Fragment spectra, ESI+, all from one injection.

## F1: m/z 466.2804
strong (>30%): 183.1018 [C10H15O3+] 413.2330 [C25H33O5+] 431.2445 [C25H35O6+] 149.0962 165.0912 99.0441 [C5H7O2+] 109.0649 [C7H9O+] 167.1069 231.1382 [C15H19O2+]
medium (5-30%): 123.0805 107.0856 [C8H11+] 95.0492 [C6H7O+] 85.0649 [C5H9O+] 93.0700 [C7H9+] 119.0856 [C9H11+] 95.0856 [C7H11+] 125.0598 135.0805 173.0962 [C12H13O+] 331.1905 [C20H27O4+] 133.1013 205.1225 [C13H17O2+] 349.2017 [C20H29O5+] 153.0912 151.0755 [C9H11O2+] 145.1013 81.0701 [C6H9+] 121.1012
Best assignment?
Ion C25H40NO7+, likely [M+NH4]+ of C25H36O7; structure open. tR 9.0 min.

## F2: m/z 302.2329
strong (>30%): 253.1796 [C15H25O3+] 235.1691 [C15H23O2+] 209.1535 [C13H21O2+] 217.1586 [C15H21O+] 85.0648 [C5H9O+] 199.1479 [C15H19+] 107.0854 [C8H11+]
medium (5-30%): 113.0596 [C6H9O2+] 159.1167 [C12H15+] 191.1429 [C13H19O+] 95.0855 [C7H11+] 119.0855 [C9H11+] 105.0698 [C8H9+] 157.1012 [C12H13+] 173.1324 [C13H17+] 121.1010 143.0854 [C11H11+] 81.0700 [C6H9+] 161.1324 [C12H17+] 133.1010 177.1273 179.1428 93.0698 [C7H9+] 175.1480 [C13H19+] 189.1636 [C14H21+] 111.0803 [C7H11O+] 137.0960 109.1011 [C8H13+]
Which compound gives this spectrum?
Composition C16H32NO4+; not identified further. tR 9.0 min.

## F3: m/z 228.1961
strong (>30%): 130.1591 [C8H20N+] 99.0441 [C5H7O2+]
medium (5-30%): 228.1964 [C13H26NO2+ precursor]
Which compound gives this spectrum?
Ion C13H26NO2+, likely [M+H]+ of C13H25NO2; structure open. tR 9.0 min.
Ranked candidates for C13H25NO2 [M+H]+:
  35% N-octyl-4-oxopentanamide, CCCCCCCCNC(=O)CCC(C)=O
  65% not listed

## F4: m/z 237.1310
strong (>30%): 237.1307 [C14H21OS+ precursor] 177.0734 [C11H13S+] 191.0891 [C12H15S+] 186.1404 [C14H18+•] 149.0421 [C9H9S+] 163.0577 [C10H11S+]
medium (5-30%): 219.1201 [C14H19S+] 165.0734 [C10H13S+] 190.0811 [C12H14S+•] 109.0649 [C7H9O+] 150.0499 [C9H10S+•] 157.1013 [C12H13+] 219.1387 219.1745 159.1170 [C12H15+] 121.1012 171.1170 [C13H15+] 107.0856 [C8H11+] 85.0649 [C5H9O+] 95.0855 [C7H11+] 93.0700 [C7H9+] 109.1012 [C8H13+] 165.1274 [C11H17O+] 119.0855 [C9H11+] 175.0577 [C11H11S+] 105.0699 [C8H9+] 123.0804 95.0492 [C6H7O+]
Identity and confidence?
Composition C14H21OS+; not identified further. tR 9.0 min.

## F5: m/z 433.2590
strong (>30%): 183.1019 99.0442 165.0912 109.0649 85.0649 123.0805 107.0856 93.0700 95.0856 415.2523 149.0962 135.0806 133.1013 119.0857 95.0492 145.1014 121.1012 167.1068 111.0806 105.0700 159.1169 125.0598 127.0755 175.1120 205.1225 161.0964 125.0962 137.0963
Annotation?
No annotation. tR 8.8 min.

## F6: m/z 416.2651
strong (>30%): 241.1436 [C13H21O4+] 223.1331 [C13H19O3+] 183.1018 [C10H15O3+] 99.0442 [C5H7O2+]
medium (5-30%): 153.0912 205.1225 [C13H17O2+] 85.0649 [C5H9O+] 167.1071 111.0805 [C7H11O+] 381.2263 151.1119 [C10H15O+] 109.0649 [C7H9O+] 165.0912 107.0856 [C8H11+] 95.0856 [C7H11+] 125.0963 97.0649 [C6H9O+] 123.0806 184.1052 95.0492 [C6H7O+] 93.0700 [C7H9+] 149.0963 121.1013 163.1118 [C11H15O+] 349.2000 367.2114 [C20H31O6+] 145.1013 207.1380 [C13H19O2+]
Which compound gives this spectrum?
Ion C21H38NO7+, likely [M+NH4]+ of C21H34O7; structure open. tR 8.9 min.

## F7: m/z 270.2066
strong (>30%): 235.1694 [C15H23O2+] 253.1799 [C15H25O3+] 209.1537 [C13H21O2+] 217.1589 [C15H21O+] 85.0649 [C5H9O+] 199.1482 [C15H19+] 107.0855 [C8H11+] 159.1170 [C12H15+]
medium (5-30%): 113.0597 [C6H9O2+] 191.1431 [C13H19O+] 95.0856 [C7H11+] 121.1012 119.0856 [C9H11+] 105.0699 [C8H9+] 157.1013 [C12H13+] 81.0701 [C6H9+] 173.1326 [C13H17+] 133.1012 143.0856 [C11H11+] 177.1275 [C12H17O+] 161.1326 [C12H17+] 175.1481 [C13H19+] 93.0700 [C7H9+] 179.1431 [C12H19O+] 147.1169 [C11H15+] 189.1638 [C14H21+] 109.1012 [C8H13+] 137.0962
Which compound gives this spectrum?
Ion C15H28NO3+, likely [M+NH4]+ of C15H24O3; structure open. tR 9.0 min.

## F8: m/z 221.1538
strong (>30%): 95.0492 [C6H7O+]
medium (5-30%): 93.0700 [C7H9+] 221.1537 [C14H21O2+ precursor] 203.1431 [C14H19O+] 163.1118 [C11H15O+] 185.1325 [C14H17+] 119.0856 [C9H11+] 111.0805 [C7H11O+] 161.1326 [C12H17+] 145.1012 121.1012
weak (<5%): 81.0337 [C5H5O+] 177.1274 [C12H17O+] 105.0699 [C8H9+] 147.0805 [C10H11O+] 91.0542 133.1012 159.1169 107.0856 95.0855 143.0856 161.0963 157.1013 109.0649 81.0701 135.1168 123.0805 175.1482
Annotation?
Composition C14H21O2+; not identified further. tR 9.0 min.

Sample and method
Source given for the study: environmental samples
MS platform: Q Exactive
Study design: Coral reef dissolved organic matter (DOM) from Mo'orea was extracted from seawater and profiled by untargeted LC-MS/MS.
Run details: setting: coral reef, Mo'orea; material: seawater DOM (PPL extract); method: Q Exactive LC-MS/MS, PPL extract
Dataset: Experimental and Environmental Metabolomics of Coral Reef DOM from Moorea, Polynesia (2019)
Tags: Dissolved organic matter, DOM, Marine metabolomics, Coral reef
